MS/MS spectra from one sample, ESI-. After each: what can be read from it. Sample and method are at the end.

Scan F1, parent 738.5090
279.2319;999 [C18H31O2-] 280.2369;245 277.2142;164 738.5073;155 [C41H73NO8P- (precursor)] 476.2820;61 [C23H43NO7P-] 278.2212;56 255.2325;56 [C16H31O2-] 281.2460;53 282.2515;28
Identity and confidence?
[M-H]- of PE 18:2_18:2, C41H74NO8P (rule-based lipid annotation). Retention 4.1 min. Collision energy 20.

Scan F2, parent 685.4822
279.2325;999 [C18H31O2-] 255.2336;328 [C16H31O2-] 685.4824;188 [C38H70O8P- (precursor)] 280.2372;159 256.2330;97 423.2594;37 110.9840;27
Annotation?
Likely formula C38H71O8P ([M-H]-, ion C38H70O8P-). Class: Glycerophospholipids. Confidence 1.00. Retention 4.0 min. Collision energy 20.
Chance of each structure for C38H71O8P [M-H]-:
  CCCCCC=CCC=CCCCCCCCC(=O)OCC(COP(=O)(O)OC)OC(=O)CCCCCCCCCCCCCCC (in silico), p=0.13
  CCCCCCC=CCCCCCCCC(=O)OCC(COP(=O)(O)OC)OC(=O)CCCCCCCC=CCCCCCCCC, p=0.11
  CCCCCCCC=CCCCCCCCC(=O)OCC(COP(=O)(O)OC)OC(=O)CCCCCCCC=CCCCCCCC, p=0.04
  none of these, p=0.72

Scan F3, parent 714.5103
279.2333;999 [C18H31O2-] 255.2322;363 [C16H31O2-] 280.2360;187 714.5093;169 [C39H73NO8P- (precursor)] 256.2366;88 140.0118;35 452.2796;35 196.0364;26
Best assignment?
Head-group and chain ions give phosphatidylethanolamine: PE 16:0_18:2, C39H74NO8P, [M-H]-. Retention 4.2 min. Collision energy 20.

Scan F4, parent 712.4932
277.2160;999 [C18H29O2-] 255.2315;490 [C16H31O2-] 712.4985;267 [C39H71NO8P- (precursor)] 278.2210;149 279.2237;76 452.2725;56 256.2368;51 140.0097;36
Identity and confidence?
Likely formula C39H72NO8P ([M-H]-, ion C39H71NO8P-). Class: Glycerophospholipids. Confidence 1.00. Retention 4.0 min. Collision energy 20.

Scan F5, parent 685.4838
279.2345;999 [C18H31O2-] 255.2331;410 [C16H31O2-] 685.4838;219 [C38H70O8P- (precursor)] 280.2405;123 280.2235;86 167.0099;47 256.2416;38 281.2566;36 281.2385;34 279.3346;28 110.9806;22 423.2507;20
Identity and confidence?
Likely formula C38H71O8P ([M-H]-, ion C38H70O8P-). Class: Glycerophospholipids. Confidence 0.99. Retention 4.1 min. Collision energy 20.
Chance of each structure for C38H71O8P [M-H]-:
  CCCCCC=CCC=CCCCCCCCC(=O)OCC(COP(=O)(O)OC)OC(=O)CCCCCCCCCCCCCCC (in silico), p=0.13
  CCCCCCC=CCCCCCCCC(=O)OCC(COP(=O)(O)OC)OC(=O)CCCCCCCC=CCCCCCCCC, p=0.11
  CCCCCCCC=CCCCCCCCC(=O)OCC(COP(=O)(O)OC)OC(=O)CCCCCCCC=CCCCCCCC, p=0.04
  none of these, p=0.72

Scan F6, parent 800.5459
277.2154;999 [C18H29O2-] 740.5248;707 [C41H75NO8P- (C2H4O2 lost)] 741.5217;298 255.2292;267 278.2239;233 742.5291;99 279.2240;56 256.2380;47 800.5508;44 [C43H79NO10P- (precursor)] 224.0688;39 168.0387;30 393.2956;23
Best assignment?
Likely formula C42H78NO8P ([M+HCOO]-, ion C43H79NO10P-). Class: Glycerophospholipids. Confidence 1.00. Retention 3.9 min. Collision energy 20.

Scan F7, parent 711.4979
281.2488;999 [C18H33O2-] 279.2317;957 [C18H31O2-] 280.2397;191 282.2543;157 277.2178;97 [C18H29O2-] 255.2345;89 [C16H31O2-] 278.2179;44 280.9934;38 279.3283;37 397.3688;32 279.8734;21
Identity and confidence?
Likely formula C40H73O8P ([M-H]-, ion C40H72O8P-). Class: Glycerophospholipids. Confidence 0.96. Retention 4.1 min. Collision energy 20.
Chance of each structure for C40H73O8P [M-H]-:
  CCCCCC=CCC=CCCCCCCCC(=O)OCC(COP(=O)(O)OC)OC(=O)CCCCCCCC=CCCCCCCCC (in silico), p=0.10
  CCCCCC=CCC=CCCCCCCCCCC(=O)OC(COC(=O)CCCCCCCC=CCCCCCC)COP(=O)(O)OC, p=0.04
  CCCCCC=CCC=CCCCCCCCC(=O)OC(COC(=O)CCCCCCCC=CCCCCCCC)COP(=O)(O)OCC, p=0.03
  none of these, p=0.83

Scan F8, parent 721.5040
255.2334;999 [C16H31O2-] 721.5015;452 [C38H74O10P- (precursor)] 256.2352;168 153.0002;65 391.2304;45
Annotation?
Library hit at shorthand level: PG 16:0_16:0 | C38H75O10P | [M-H]-. Compound class: phosphatidylglycerol (or its isomer BMP). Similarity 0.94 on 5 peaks. Retention 4.0 min. Collision energy 20.

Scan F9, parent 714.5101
279.2332;999 [C18H31O2-] 255.2331;393 [C16H31O2-] 714.5145;221 [C39H73NO8P- (precursor)] 280.2382;208 256.2375;51 452.2787;26 281.2443;22 279.3159;22
What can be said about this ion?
phosphatidylethanolamine; PE 16:0_18:2; C39H74NO8P; [M-H]-. Retention 4.2 min. Collision energy 20.

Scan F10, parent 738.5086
279.2336;999 [C18H31O2-] 280.2370;222 738.5168;192 [C41H73NO8P- (precursor)] 277.2181;86 [C18H29O2-] 255.2319;45 [C16H31O2-] 476.2858;42 281.2425;37 278.2185;29 196.0353;23 458.2699;23 140.0099;22
What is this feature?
Likely formula C41H74NO8P ([M-H]-, ion C41H73NO8P-). Class: Glycerophospholipids. Confidence 1.00. Retention 4.0 min. Collision energy 20.

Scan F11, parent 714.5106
279.2326;999 [C18H31O2-] 255.2320;337 [C16H31O2-] 714.5081;261 [C39H73NO8P- (precursor)] 280.2376;188 256.2393;71 281.2418;34 452.2768;30 140.0089;26
Identity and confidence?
Likely formula C39H74NO8P ([M-H]-, ion C39H73NO8P-). Class: Glycerophospholipids. Confidence 1.00. Retention 4.2 min. Collision energy 20.

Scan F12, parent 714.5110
279.2338;999 [C18H31O2-] 255.2326;340 [C16H31O2-] 714.5121;274 [C39H73NO8P- (precursor)] 280.2372;200 256.2370;87 452.2852;41 140.0111;25
Annotation?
PE 16:0_18:2, C39H74NO8P, [M-H]-; phosphatidylethanolamine by its class-specific fragments. Retention 4.2 min. Collision energy 20.

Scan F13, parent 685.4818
279.2326;999 [C18H31O2-] 255.2323;420 [C16H31O2-] 685.4811;205 [C38H70O8P- (precursor)] 280.2354;194 256.2367;92 423.2515;57 [C20H40O7P-] 110.9855;29 281.2407;25
Which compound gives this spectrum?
Likely formula C38H71O8P ([M-H]-, ion C38H70O8P-). Class: Glycerophospholipids. Confidence 1.00. Retention 4.0 min. Collision energy 20.
Chance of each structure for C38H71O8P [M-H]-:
  CCCCCC=CCC=CCCCCCCCC(=O)OCC(COP(=O)(O)OC)OC(=O)CCCCCCCCCCCCCCC (in silico), p=0.13
  CCCCCCC=CCCCCCCCC(=O)OCC(COP(=O)(O)OC)OC(=O)CCCCCCCC=CCCCCCCCC, p=0.11
  CCCCCCCC=CCCCCCCCC(=O)OCC(COP(=O)(O)OC)OC(=O)CCCCCCCC=CCCCCCCC, p=0.04
  none of these, p=0.72

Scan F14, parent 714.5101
279.2332;999 [C18H31O2-] 255.2315;425 [C16H31O2-] 280.2369;224 714.5129;177 [C39H73NO8P- (precursor)] 256.2375;66 140.0140;31 281.2450;23
Annotation?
Likely formula C39H74NO8P ([M-H]-, ion C39H73NO8P-). Class: Glycerophospholipids. Confidence 1.00. Retention 4.2 min. Collision energy 20.

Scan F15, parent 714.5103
279.2330;999 [C18H31O2-] 255.2321;319 [C16H31O2-] 714.5080;223 [C39H73NO8P- (precursor)] 280.2359;209 256.2383;63 452.2865;50 140.0121;25 460.2609;21 476.2798;21
What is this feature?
Fragments are those of a phosphatidylethanolamine. Mass fits PE 16:0_18:2, C39H74NO8P, as [M-H]-. Retention 4.2 min. Collision energy 20.

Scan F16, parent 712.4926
277.2152;999 [C18H29O2-] 255.2317;424 [C16H31O2-] 712.4946;310 [C39H71NO8P- (precursor)] 278.2185;198 256.2338;85 452.2833;33 140.0120;30 279.2264;27 196.0330;20
Annotation?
Fragments are those of a phosphatidylethanolamine. Mass fits PE 16:0_18:3, C39H72NO8P, as [M-H]-. Double-bond positions are not determined. Retention 4.0 min. Collision energy 20.

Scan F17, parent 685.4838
279.2326;999 [C18H31O2-] 255.2315;426 [C16H31O2-] 280.2400;218 685.4765;176 [C38H70O8P- (precursor)] 256.2279;160 423.2592;69 277.2221;57 281.2428;52 253.2097;27
Identity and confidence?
Likely formula C38H71O8P ([M-H]-, ion C38H70O8P-). Class: Glycerophospholipids. Confidence 0.99. Retention 4.1 min. Collision energy 20.
Chance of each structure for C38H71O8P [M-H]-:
  CCCCCC=CCC=CCCCCCCCC(=O)OCC(COP(=O)(O)OC)OC(=O)CCCCCCCCCCCCCCC (in silico), p=0.13
  CCCCCCC=CCCCCCCCC(=O)OCC(COP(=O)(O)OC)OC(=O)CCCCCCCC=CCCCCCCCC, p=0.11
  CCCCCCCC=CCCCCCCCC(=O)OCC(COP(=O)(O)OC)OC(=O)CCCCCCCC=CCCCCCCC, p=0.04
  none of these, p=0.72

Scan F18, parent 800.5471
277.2181;999 [C18H29O2-] 255.2309;636 [C16H31O2-] 740.5256;607 [C41H75NO8P- (C2H4O2 lost)] 741.5472;164 742.5228;124 741.4976;118 278.2188;118 480.2978;69 [C26H42NO7-] 256.2316;64 168.0396;44 233.2366;43 279.2347;42 [C18H31O2-] 800.5504;35 [C43H79NO10P- (precursor)] 256.2545;25
What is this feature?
PC 16:0_18:3, C42H78NO8P, [M+HCOO]-; phosphatidylcholine by its class-specific fragments. Retention 4.0 min. Collision energy 20.

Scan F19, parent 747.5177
255.2320;999 [C16H31O2-] 747.5165;652 [C40H76O10P- (precursor)] 281.2497;377 [C18H33O2-] 256.2380;153 282.2549;145 152.9958;85 [C3H6O5P-] 417.2454;60 256.1507;40 227.0246;28 485.1478;26 227.0371;22
What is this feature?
phosphatidylglycerol (or its isomer BMP); PG 16:0_18:1; C40H77O10P; [M-H]-. Retention 4.0 min. Collision energy 20.

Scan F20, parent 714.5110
279.2338;999 [C18H31O2-] 255.2335;318 [C16H31O2-] 714.5073;282 [C39H73NO8P- (precursor)] 280.2362;181 256.2333;54 140.0135;31 196.0428;28 452.2820;22
Best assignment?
[M-H]- of PE 16:0_18:2, C39H74NO8P (rule-based lipid annotation). Retention 4.2 min. Collision energy 20.

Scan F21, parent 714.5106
279.2330;999 [C18H31O2-] 255.2321;324 [C16H31O2-] 714.5090;221 [C39H73NO8P- (precursor)] 280.2371;193 256.2374;68 452.2751;33 140.0116;28
What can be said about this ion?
Fragments are those of a phosphatidylethanolamine. Mass fits PE 16:0_18:2, C39H74NO8P, as [M-H]-. Retention 4.2 min. Collision energy 20.

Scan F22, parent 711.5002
281.2505;999 [C18H33O2-] 279.2330;892 [C18H31O2-] 282.2497;216 277.2228;163 280.2364;145 167.0060;108 110.9938;48 486.1033;39 255.2213;35 449.2698;35 373.2076;34 283.2596;30 447.2623;23 255.2438;22
Annotation?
Likely formula C40H73O8P ([M-H]-, ion C40H72O8P-). Class: Glycerophospholipids. Confidence 0.95. Retention 4.1 min. Collision energy 20.
Chance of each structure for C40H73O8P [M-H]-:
  CCCCCC=CCC=CCCCCCCCC(=O)OCC(COP(=O)(O)OC)OC(=O)CCCCCCCC=CCCCCCCCC (in silico), p=0.10
  CCCCCC=CCC=CCCCCCCCCCC(=O)OC(COC(=O)CCCCCCCC=CCCCCCC)COP(=O)(O)OC, p=0.04
  CCCCCC=CCC=CCCCCCCCC(=O)OC(COC(=O)CCCCCCCC=CCCCCCCC)COP(=O)(O)OCC, p=0.03
  none of these, p=0.83

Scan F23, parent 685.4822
279.2330;999 [C18H31O2-] 255.2340;375 [C16H31O2-] 280.2374;208 685.4824;135 [C38H70O8P- (precursor)] 256.2339;92 423.2506;30 281.2410;26 110.9840;26 167.0098;25
Which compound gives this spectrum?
Likely formula C38H71O8P ([M-H]-, ion C38H70O8P-). Class: Glycerophospholipids. Confidence 1.00. Retention 4.0 min. Collision energy 20.
Chance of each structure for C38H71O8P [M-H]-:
  CCCCCC=CCC=CCCCCCCCC(=O)OCC(COP(=O)(O)OC)OC(=O)CCCCCCCCCCCCCCC (in silico), p=0.13
  CCCCCCC=CCCCCCCCC(=O)OCC(COP(=O)(O)OC)OC(=O)CCCCCCCC=CCCCCCCCC, p=0.11
  CCCCCCCC=CCCCCCCCC(=O)OCC(COP(=O)(O)OC)OC(=O)CCCCCCCC=CCCCCCCC, p=0.04
  none of these, p=0.72

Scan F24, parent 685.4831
279.2322;999 [C18H31O2-] 255.2331;418 [C16H31O2-] 280.2362;196 685.4827;192 [C38H70O8P- (precursor)] 256.2373;58 423.2538;56 [C20H40O7P-] 253.2178;25 167.0093;23 110.9819;21
What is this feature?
Likely formula C38H71O8P ([M-H]-, ion C38H70O8P-). Class: Glycerophospholipids. Confidence 1.00. Retention 4.1 min. Collision energy 20.
Chance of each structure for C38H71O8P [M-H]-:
  CCCCCC=CCC=CCCCCCCCC(=O)OCC(COP(=O)(O)OC)OC(=O)CCCCCCCCCCCCCCC (in silico), p=0.13
  CCCCCCC=CCCCCCCCC(=O)OCC(COP(=O)(O)OC)OC(=O)CCCCCCCC=CCCCCCCCC, p=0.11
  CCCCCCCC=CCCCCCCCC(=O)OCC(COP(=O)(O)OC)OC(=O)CCCCCCCC=CCCCCCCC, p=0.04
  none of these, p=0.72

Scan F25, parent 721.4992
255.2328;999 [C16H31O2-] 721.5032;355 [C38H74O10P- (precursor)] 256.2373;221 483.2787;54 391.2202;50 152.9895;41
Identity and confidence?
PG 16:0_16:0, C38H75O10P, [M-H]- (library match). (phosphatidylglycerol (or its isomer BMP)). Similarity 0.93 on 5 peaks. Retention 3.9 min. Collision energy 20.

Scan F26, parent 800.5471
277.2159;999 [C18H29O2-] 740.5238;650 [C41H75NO8P- (C2H4O2 lost)] 255.2318;471 [C16H31O2-] 741.5150;347 278.2224;183 480.3178;96 279.2231;89 742.5316;84 168.0452;66 [C11H6NO-] 256.2332;33
What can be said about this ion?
phosphatidylcholine; PC 16:0_18:3; C42H78NO8P; [M+HCOO]-. Retention 4.0 min. Collision energy 20.

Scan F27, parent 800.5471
277.2160;999 [C18H29O2-] 740.5245;727 [C41H75NO8P- (C2H4O2 lost)] 255.2314;441 [C16H31O2-] 741.5324;340 278.2246;218 742.5238;94 480.3068;70 [C23H47NO7P-] 279.2261;37 740.7657;34 743.5496;33 168.0486;29 256.2336;26 224.0746;23 742.8746;22
What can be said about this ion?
phosphatidylcholine; PC 16:0_18:3; C42H78NO8P; [M+HCOO]-. Retention 4.0 min. Collision energy 20.

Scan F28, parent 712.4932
277.2183;999 [C18H29O2-] 255.2331;328 [C16H31O2-] 712.4996;267 [C39H71NO8P- (precursor)] 278.2216;145 256.2364;57 452.2820;43 [C21H43NO7P-] 279.2264;39 140.0104;30 277.2832;21
Identity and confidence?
PE 16:0_18:3, C39H72NO8P, [M-H]-; phosphatidylethanolamine by its class-specific fragments. Retention 4.0 min. Collision energy 20.

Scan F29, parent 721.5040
255.2324;999 [C16H31O2-] 721.5078;440 [C38H74O10P- (precursor)] 256.2341;96 152.9967;80 [C3H6O5P-] 255.9503;48 392.2123;32
Which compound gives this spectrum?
PG 16:0_16:0, C38H75O10P, [M-H]-; phosphatidylglycerol (or its isomer BMP) by its class-specific fragments. Retention 4.0 min. Collision energy 20.

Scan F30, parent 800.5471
277.2189;999 [C18H29O2-] 740.5267;724 [C41H75NO8P- (C2H4O2 lost)] 255.2360;264 741.5391;261 278.2195;226 742.5209;62 480.3196;56 256.2400;43 800.5527;43 [C43H79NO10P- (precursor)] 482.3268;37 502.5070;30 253.2311;28 168.0426;25
Best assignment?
phosphatidylcholine; PC 16:0_18:3; C42H78NO8P; [M+HCOO]-. Retention 4.0 min. Collision energy 20.

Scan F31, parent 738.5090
279.2329;999 [C18H31O2-] 277.2162;250 [C18H29O2-] 280.2399;225 738.5120;163 [C41H73NO8P- (precursor)] 255.2374;105 281.2516;65 140.0123;39 278.2224;28 277.2442;27 735.9021;26
Which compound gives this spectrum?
Level 3: PE 18:2_18:2 | C41H74NO8P | [M-H]-. Double-bond positions are not determined. Retention 4.1 min. Collision energy 20.

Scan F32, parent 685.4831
279.2333;999 [C18H31O2-] 255.2329;385 [C16H31O2-] 280.2361;167 256.2347;109 685.4832;99 [C38H70O8P- (precursor)] 423.2442;48
Identity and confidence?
Likely formula C38H71O8P ([M-H]-, ion C38H70O8P-). Class: Glycerophospholipids. Confidence 1.00. Retention 4.1 min. Collision energy 20.
Chance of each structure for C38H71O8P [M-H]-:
  CCCCCC=CCC=CCCCCCCCC(=O)OCC(COP(=O)(O)OC)OC(=O)CCCCCCCCCCCCCCC (in silico), p=0.13
  CCCCCCC=CCCCCCCCC(=O)OCC(COP(=O)(O)OC)OC(=O)CCCCCCCC=CCCCCCCCC, p=0.11
  CCCCCCCC=CCCCCCCCC(=O)OCC(COP(=O)(O)OC)OC(=O)CCCCCCCC=CCCCCCCC, p=0.04
  none of these, p=0.72

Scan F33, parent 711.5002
279.2356;999 [C18H31O2-] 281.2483;878 [C18H33O2-] 280.2377;255 711.5011;212 [C40H72O8P- (precursor)] 277.2202;123 282.2532;117 282.2357;109 278.2238;87 449.2833;60 [C26H42O4P-] 255.2390;53 167.0065;28 283.2550;22
Best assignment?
C40H73O8P, seen as [M-H]-: *OCC(COP(=O)(O)OC)O* with * = 2 chains, 36:3 in total. Only the total of carbons and double bonds is known. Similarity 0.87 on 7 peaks. Retention 4.1 min. Collision energy 20.

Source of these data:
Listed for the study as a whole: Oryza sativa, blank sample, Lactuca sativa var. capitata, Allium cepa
Mass spectrometer: Waters Xevo G2 Q-Tof
Sample: organism: Cichorium endivia; growth med: soil (promix and vermiculite); tissue: leaf, stem
Study: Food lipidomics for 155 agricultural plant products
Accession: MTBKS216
